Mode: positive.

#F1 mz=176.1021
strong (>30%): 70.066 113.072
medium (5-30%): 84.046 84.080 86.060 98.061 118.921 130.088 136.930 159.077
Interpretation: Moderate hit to Citrulline, NC(=O)NCCCC(N)C(=O)O; C6H13N3O3 as [M+H]+. The formula is firmer than the structure. Belongs to Organic acids and derivatives > Carboxylic acids and derivatives. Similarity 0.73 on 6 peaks. Elutes at 0.3 min.
Peaks:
  159.077: C6H11N2O3+ (loss of NH3)
  113.072: C5H9N2O+ (loss of CH5NO2)
  86.060: C4H8NO+ (loss of C2H6N2O2)
  70.066: C4H8N+

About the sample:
Organism: Homo sapiens
Mass spectrometer: maXis
Preparation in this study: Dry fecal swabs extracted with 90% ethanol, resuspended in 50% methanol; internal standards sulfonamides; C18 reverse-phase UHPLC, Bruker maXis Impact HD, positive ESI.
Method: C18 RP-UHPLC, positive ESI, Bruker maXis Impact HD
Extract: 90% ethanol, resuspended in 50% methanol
Material: feces (swab extract)
Dataset: feeding study
